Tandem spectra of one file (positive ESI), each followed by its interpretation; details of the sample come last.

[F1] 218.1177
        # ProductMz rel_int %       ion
        1    57.071         9   C4H9+
        2    74.025         3
        3    85.065         4
        4    88.040         9 C3H6NO2+
        5   116.034         4
        6   119.050         4
        7   134.045        14
        8   147.044       100 C9H7O2+
        9   218.118        50 C13H16NO2+ precursor
ID: The ion is C13H16NO2+. Class: Cinnamic acids and derivatives. Collision energy 27.5.
Chance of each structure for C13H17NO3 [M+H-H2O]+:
  CC(C)(N)COC(=O)C=Cc1ccc(O)cc1 (in silico) 0.10
  CC(C)(CO)NC(=O)C=Cc1ccc(O)cc1 0.07
  CC(C)(O)CNC(=O)C=Cc1ccc(O)cc1 0.03
  other 0.80

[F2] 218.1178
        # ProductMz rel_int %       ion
        1   119.049         4  C8H7O+
        2   147.044       100 C9H7O2+
        3   218.118        41 C13H16NO2+ precursor
ID: The ion is C13H16NO2+. Collision energy 27.5.

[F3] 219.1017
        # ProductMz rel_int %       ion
        1    91.055         6   C7H7+
        2   119.086         5  C9H11+
        3   129.070        18  C10H9+
        4   131.049        27  C9H7O+
        5   131.086        31 C10H11+
        6   141.070        23  C11H9+
        7   145.101         6 C11H13+
        8   157.065        17 C11H9O+
        9   158.073         9
       10   159.080        27 C11H11O+
       11   159.117        10
       12   161.133         7
       13   169.065        14 C12H9O+
       14   174.068        54 C11H10O2+•
       15   175.075        10 C11H11O2+
       16   186.067        14 C12H10O2+•
       17   189.091        94 C12H13O2+
       18   191.107         6 C12H15O2+
       19   201.091        39 C13H13O2+
       20   201.163         6
       21   202.123         9
       22   219.102       100 C13H15O3+ precursor
ID: The ion is C13H15O3+. Collision energy 27.5.

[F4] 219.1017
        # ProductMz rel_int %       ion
        1    81.071        17   C6H9+
        2    95.086        13  C7H11+
        3   105.070        14   C8H9+
        4   107.086        15  C8H11+
        5   109.102        14
        6   119.086        14  C9H11+
        7   121.102        16  C9H13+
        8   129.070        18  C10H9+
        9   131.049        13  C9H7O+
       10   131.086        38 C10H11+
       11   141.070        19  C11H9+
       12   145.101        25 C11H13+
       13   157.065        19 C11H9O+
       14   159.081        23 C11H11O+
       15   159.117        22
       16   169.065        13 C12H9O+
       17   173.133        15
       18   174.068        41 C11H10O2+•
       19   189.091        93 C12H13O2+
       20   201.091        34 C13H13O2+
       21   201.164        36
       22   219.101       100 C13H15O3+ precursor
ID: The ion is C13H15O3+. Collision energy 27.5.

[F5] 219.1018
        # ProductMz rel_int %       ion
        1   105.070         7   C8H9+
        2   107.086        11  C8H11+
        3   129.070        21  C10H9+
        4   131.086        33 C10H11+
        5   135.081        19 C9H11O+
        6   135.117         7 C10H15+
        7   141.070        21  C11H9+
        8   145.101        15 C11H13+
        9   157.065        18 C11H9O+
       10   158.073         9 C11H10O+•
       11   158.096         7
       12   159.081        28 C11H11O+
       13   159.117        26
       14   169.065        11 C12H9O+
       15   174.068        48 C11H10O2+•
       16   175.075        14 C11H11O2+
       17   176.107        27
       18   186.068        12 C12H10O2+•
       19   189.091        89 C12H13O2+
       20   201.091        39 C13H13O2+
       21   201.164        15
       22   219.102       100 C13H15O3+ precursor
ID: The ion is C13H15O3+. Collision energy 27.5.

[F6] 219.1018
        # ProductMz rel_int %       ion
        1    84.056        21
        2   105.070        12   C8H9+
        3   117.058        47
        4   119.086        25  C9H11+
        5   129.070        21  C10H9+
        6   131.086        38 C10H11+
        7   141.070        21  C11H9+
        8   145.101        14 C11H13+
        9   157.065        19 C11H9O+
       10   158.073        14 C11H10O+•
       11   159.081        32 C11H11O+
       12   159.117        16
       13   161.079        12
       14   169.065        15 C12H9O+
       15   173.133        37
       16   174.068        54 C11H10O2+•
       17   175.076        12 C11H11O2+
       18   186.067        14 C12H10O2+•
       19   187.095        40
       20   189.091       100 C12H13O2+
       21   201.091        39 C13H13O2+
       22   219.101        99 C13H15O3+ precursor
ID: The ion is C13H15O3+. Collision energy 27.5.

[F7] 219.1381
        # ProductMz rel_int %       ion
        1    81.071        11   C6H9+
        2    83.050        33  C5H7O+
        3    85.029        11 C4H5O2+
        4    91.055        13   C7H7+
        5    93.070        22   C7H9+
        6   107.086        47  C8H11+
        7   109.065        26  C7H9O+
        8   119.086        13  C9H11+
        9   121.102        22  C9H13+
       10   131.085        26 C10H11+
       11   133.101        11 C10H13+
       12   135.081        45 C9H11O+
       13   135.117        11 C10H15+
       14   145.101        22 C11H13+
       15   159.117        29 C12H15+
       16   163.075        30 C10H11O2+
       17   173.133        34 C13H17+
       18   175.111        18 C12H15O+
       19   178.093        38
       20   191.143       100 C13H19O+
       21   201.128        37 C14H17O+
       22   219.138        39 C14H19O2+ precursor
ID: The ion is C14H19O2+. Collision energy 27.5.

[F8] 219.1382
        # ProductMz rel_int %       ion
        1    56.966        14
        2    69.034        14  C4H5O+
        3    83.050        61  C5H7O+
        4    85.029        27 C4H5O2+
        5   107.086        59  C8H11+
        6   109.065        37  C7H9O+
        7   119.086        27  C9H11+
        8   121.102        37  C9H13+
        9   131.086        52 C10H11+
       10   133.101        44 C10H13+
       11   135.080        57 C9H11O+
       12   137.096        14 C9H13O+
       13   145.101        15 C11H13+
       14   159.117        26 C12H15+
       15   163.076        33 C10H11O2+
       16   173.132        46 C13H17+
       17   175.112        30 C12H15O+
       18   178.093        13
       19   190.135        14 C13H18O+•
       20   191.143       100 C13H19O+
       21   203.144        28
       22   219.138        57 C14H19O2+ precursor
ID: The ion is C14H19O2+. Collision energy 27.5.

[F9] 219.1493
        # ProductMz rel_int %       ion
        1    70.066         9  C4H8N+
        2   118.065         4
        3   120.081         4
        4   132.081         7 C9H10N+
        5   134.097         5 C9H12N+
        6   144.081        17 C10H10N+
        7   146.097         8 C10H12N+
        8   147.044         4
        9   148.048        10
       10   158.096        84 C11H12N+
       11   170.096         8 C12H12N+
       12   176.107        32 C11H14NO+
       13   186.115        36 C12H14N2+•
       14   188.107         4
       15   201.139       100 C13H17N2+
       16   219.149        92 C13H19N2O+ precursor
ID: Likely formula C13H18N2O ([M+H]+, ion C13H19N2O+). Collision energy 27.5.

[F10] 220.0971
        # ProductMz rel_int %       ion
        1    68.050         8  C4H6N+
        2    72.045         3
        3    79.055         7   C6H7+
        4    91.055         9   C7H7+
        5   103.055        12   C8H7+
        6   105.070        62   C8H9+
        7   107.050        15  C7H7O+
        8   120.081        11 C8H10N+
        9   129.070        15  C10H9+
       10   130.065        15  C9H8N+
       11   131.049         9  C9H7O+
       12   144.081         5 C10H10N+
       13   146.096        18 C10H12N+
       14   156.081        21 C11H10N+
       15   163.039        11 C9H7O3+
       16   174.091       100 C11H12NO+
       17   220.097        75 C12H14NO3+ precursor
ID: The ion is C12H14NO3+. Class: Carboxylic acids and derivatives. Collision energy 27.5.

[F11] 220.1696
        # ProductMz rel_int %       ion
        1   118.065         2  C8H8N+
        2   162.091         2 C10H12NO+
        3   163.039         1
        4   176.107         1 C11H14NO+
        5   176.143        13 C12H18N+
        6   190.123         1 C12H16NO+
        7   220.170       100 C14H22NO+ precursor
ID: Likely formula C14H21NO ([M+H]+, ion C14H22NO+). Collision energy 27.5.
Chance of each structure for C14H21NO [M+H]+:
  4-(4-butylphenyl)morpholine, CCCCc1ccc(N2CCOCC2)cc1 0.14
  4-[4-(2-methylpropyl)phenyl]morpholine, CC(C)Cc1ccc(N2CCOCC2)cc1 0.05
  4-[3-(2-methylpropyl)phenyl]morpholine, CC(C)Cc1cccc(N2CCOCC2)c1 0.04
  other 0.77

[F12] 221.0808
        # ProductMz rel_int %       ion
        1   117.034         4  C8H5O+
        2   145.029        29 C9H5O2+
        3   177.055        40 C10H9O3+
        4   206.058         6 C11H10O4+•
        5   221.081       100 C12H13O4+ precursor
ID: The ion is C12H13O4+. Class: Cinnamic acids and derivatives. Collision energy 27.5.

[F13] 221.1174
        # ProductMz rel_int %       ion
        1   177.091       100 C11H13O2+
ID: The ion is C13H17O3+. Collision energy 27.5.
Chance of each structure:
  COc1cc(CCC=O)cc2c1OC(C)C2 as [M+H]+ 0.17
  2-methoxy-6-(oxiran-2-ylmethyl)-4-prop-2-enylphenol, C=CCc1cc(CC2CO2)c(O)c(OC)c1 as [M+H]+ 0.06
  3-(2-hydroxy-3-methoxy-5-prop-2-enylphenyl)propane-1,2-diol, C=CCc1cc(CC(O)CO)c(O)c(OC)c1 as [M+H-H2O]+ 0.05
  other 0.72

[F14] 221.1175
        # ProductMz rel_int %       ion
        1   177.091       100 C11H13O2+
ID: The ion is C13H17O3+. Collision energy 27.5.

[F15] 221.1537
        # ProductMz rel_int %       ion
        1    56.966        13
        2    67.055        12   C5H7+
        3    79.055        20   C6H7+
        4    81.071        30   C6H9+
        5    91.055        15   C7H7+
        6    93.071        50   C7H9+
        7    95.086         8  C7H11+
        8    97.992        11
        9   105.071        12   C8H9+
       10   107.086        23  C8H11+
       11   119.086        64  C9H11+
       12   121.102        40  C9H13+
       13   131.085         7 C10H11+
       14   133.101        24 C10H13+
       15   137.097         8 C9H13O+
       16   143.086         8 C11H11+
       17   159.117         8 C12H15+
       18   161.132        55 C12H17+
       19   175.148        38 C13H19+
       20   185.133        48 C14H17+
       21   203.143        52 C14H19O+
       22   221.153       100 C14H21O2+ precursor
ID: The ion is C14H21O2+. Collision energy 27.5.

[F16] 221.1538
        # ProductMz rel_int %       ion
        1    67.055        25   C5H7+
        2    79.055        34   C6H7+
        3    81.071        34   C6H9+
        4    91.055        26   C7H7+
        5    93.071        61   C7H9+
        6    95.086        22  C7H11+
        7    97.065        13  C6H9O+
        8   105.070        20   C8H9+
        9   107.086        30  C8H11+
       10   117.070        13   C9H9+
       11   119.086        63  C9H11+
       12   121.101        37  C9H13+
       13   131.086        14 C10H11+
       14   133.101        16 C10H13+
       15   137.096        14 C9H13O+
       16   143.086        15 C11H11+
       17   159.117        11 C12H15+
       18   161.133        63 C12H17+
       19   175.149        34 C13H19+
       20   185.132        56 C14H17+
       21   203.143        54 C14H19O+
       22   221.154       100 C14H21O2+ precursor
ID: The ion is C14H21O2+. Collision energy 27.5.

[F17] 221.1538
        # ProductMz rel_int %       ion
        1    69.071        21   C5H9+
        2    81.071        30   C6H9+
        3    83.050        21  C5H7O+
        4    93.071        21   C7H9+
        5    95.086        50  C7H11+
        6   105.070        36   C8H9+
        7   107.086        34  C8H11+
        8   109.102        29  C8H13+
        9   119.086        67  C9H11+
       10   121.101        29  C9H13+
       11   133.101        75 C10H13+
       12   137.096        17 C9H13O+
       13   147.117        27 C11H15+
       14   151.112        45 C10H15O+
       15   161.096        18 C11H13O+
       16   161.132        57 C12H17+
       17   165.091        65 C10H13O2+
       18   175.148        24 C13H19+
       19   177.091        21 C11H13O2+
       20   203.143        18 C14H19O+
       21   203.180        35
       22   221.153       100 C14H21O2+ precursor
ID: The ion is C14H21O2+. Collision energy 27.5.

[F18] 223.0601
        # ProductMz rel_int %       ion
        1    68.998        35  C3HO2+
        2    79.055        28   C6H7+
        3    91.055        57   C7H7+
        4    95.050        15  C6H7O+
        5   107.050        24  C7H7O+
        6   117.034        22  C8H5O+
        7   119.049        19  C8H7O+
        8   121.029        16 C7H5O2+
        9   121.065        15  C8H9O+
       10   125.060        12 C7H9O2+
       11   134.037        13 C8H6O2+•
       12   135.044        65 C8H7O2+
       13   139.076        29 C8H11O2+
       14   149.060        11 C9H9O2+
       15   153.055        10 C8H9O3+
       16   163.039       100 C9H7O3+
       17   167.070        24 C9H11O3+
       18   178.027        10
       19   180.042        37 C9H8O4+•
       20   195.065        46 C10H11O4+
       21   208.037        21 C10H8O5+•
       22   223.060        90 C11H11O5+ precursor
ID: The ion is C11H11O5+. Collision energy 27.5.

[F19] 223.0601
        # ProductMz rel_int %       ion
        1    68.998        34  C3HO2+
        2    79.055        27   C6H7+
        3    91.055        52   C7H7+
        4    95.050        15  C6H7O+
        5    98.976        11
        6   107.050        28  C7H7O+
        7   117.034        24  C8H5O+
        8   119.050        15  C8H7O+
        9   121.029        15 C7H5O2+
       10   121.065        15  C8H9O+
       11   125.060        12 C7H9O2+
       12   134.037        13 C8H6O2+•
       13   135.044        53 C8H7O2+
       14   139.076        29 C8H11O2+
       15   149.060        12 C9H9O2+
       16   163.039        98 C9H7O3+
       17   167.070        22 C9H11O3+
       18   177.054        13 C10H9O3+
       19   180.042        40 C9H8O4+•
       20   195.065        39 C10H11O4+
       21   208.037        46 C10H8O5+•
       22   223.060       100 C11H11O5+ precursor
ID: The ion is C11H11O5+. Collision energy 27.5.

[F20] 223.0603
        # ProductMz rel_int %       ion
        1   105.070        13   C8H9+
        2   131.049         5  C9H7O+
        3   133.065        81  C9H9O+
        4   149.060         4
        5   159.044         7 C10H7O2+
        6   161.060       100 C10H9O2+
        7   171.055         9
        8   177.055        16 C10H9O3+
        9   187.039        14 C11H7O3+
       10   205.050        22 C11H9O4+
ID: The ion is C11H11O5+. Collision energy 27.5.

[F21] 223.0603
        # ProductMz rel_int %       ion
        1    68.998        33  C3HO2+
        2    79.055        25   C6H7+
        3    91.055        49   C7H7+
        4    95.050        17  C6H7O+
        5   107.050        25  C7H7O+
        6   117.034        21  C8H5O+
        7   119.050        17  C8H7O+
        8   121.029        16 C7H5O2+
        9   121.065        15  C8H9O+
       10   125.060        11 C7H9O2+
       11   134.036        15 C8H6O2+•
       12   135.044        59 C8H7O2+
       13   139.076        26 C8H11O2+
       14   147.045         9 C9H7O2+
       15   149.060         9 C9H9O2+
       16   162.014        10
       17   163.039       100 C9H7O3+
       18   167.071        21 C9H11O3+
       19   180.042        34 C9H8O4+•
       20   195.065        39 C10H11O4+
       21   208.037        39 C10H8O5+•
       22   223.061        91 C11H11O5+ precursor
ID: The ion is C11H11O5+. Collision energy 27.5.

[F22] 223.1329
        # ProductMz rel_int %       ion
        1    67.055         4
        2    81.071         9   C6H9+
        3    85.029         3
        4    95.050       100  C6H7O+
        5    95.086         7  C7H11+
        6    98.976        27
        7    99.979         7
        8   109.065         3
        9   116.986        11
       10   119.086         4  C9H11+
       11   121.065         4
       12   123.081         4
       13   134.997         3
       14   135.117         5 C10H15+
       15   140.002         4
       16   145.101         7 C11H13+
       17   158.013         3
       18   163.112        17 C11H15O+
       19   223.134         7 C13H19O3+ precursor
ID: The ion is C13H19O3+. Collision energy 27.5.

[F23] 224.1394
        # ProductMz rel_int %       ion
        1    84.056        87 C3H6N3+
        2    85.064         4  C5H9O+
        3    95.086         5  C7H11+
        4   110.072         4 C5H8N3+
        5   178.134         6 C10H16N3+
        6   224.139       100 C11H18N3O2+ precursor
ID: Likely formula C11H17N3O2 ([M+H]+, ion C11H18N3O2+). Collision energy 27.5.
Chance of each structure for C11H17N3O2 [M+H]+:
  CC(C)=CC1CC(C(=O)O)C2CNC(=N)N12 0.13
  CC(C)=CC1CC(C2CN=C(N)N2)C(=O)O1 0.12
  CC(C)=CCCC(C(=O)O)n1cnc(N)c1 (in silico) 0.09
  other 0.66

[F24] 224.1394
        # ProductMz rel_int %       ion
        1    84.056        89 C3H6N3+
        2    85.064         5  C5H9O+
        3    95.086         8  C7H11+
        4   110.072         7 C5H8N3+
        5   178.134        10 C10H16N3+
        6   180.149         3
        7   206.129         3
        8   224.139       100 C11H18N3O2+ precursor
ID: Likely formula C11H17N3O2 ([M+H]+, ion C11H18N3O2+). Collision energy 27.5.
Chance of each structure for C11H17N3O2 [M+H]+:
  CC(C)=CC1CC(C(=O)O)C2CNC(=N)N12 0.13
  CC(C)=CC1CC(C2CN=C(N)N2)C(=O)O1 0.12
  CC(C)=CCCC(C(=O)O)n1cnc(N)c1 (in silico) 0.09
  other 0.66

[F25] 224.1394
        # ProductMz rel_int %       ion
        1    84.056       100 C3H6N3+
        2    85.064         3
        3    95.086         5  C7H11+
        4   110.072         4
        5   178.134         5 C10H16N3+
        6   206.129         4
        7   224.139        85 C11H18N3O2+ precursor
ID: Likely formula C11H17N3O2 ([M+H]+, ion C11H18N3O2+). Collision energy 27.5.
Chance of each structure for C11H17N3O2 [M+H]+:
  CC(C)=CC1CC(C(=O)O)C2CNC(=N)N12 0.13
  CC(C)=CC1CC(C2CN=C(N)N2)C(=O)O1 0.12
  CC(C)=CCCC(C(=O)O)n1cnc(N)c1 (in silico) 0.09
  other 0.66

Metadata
Study organism: Selaginella moellendorffii
Mass spectrometer: Q Exactive
Study: Reference metabolome of Selaginella moellendorffii, several tissues, redundant spectra removed
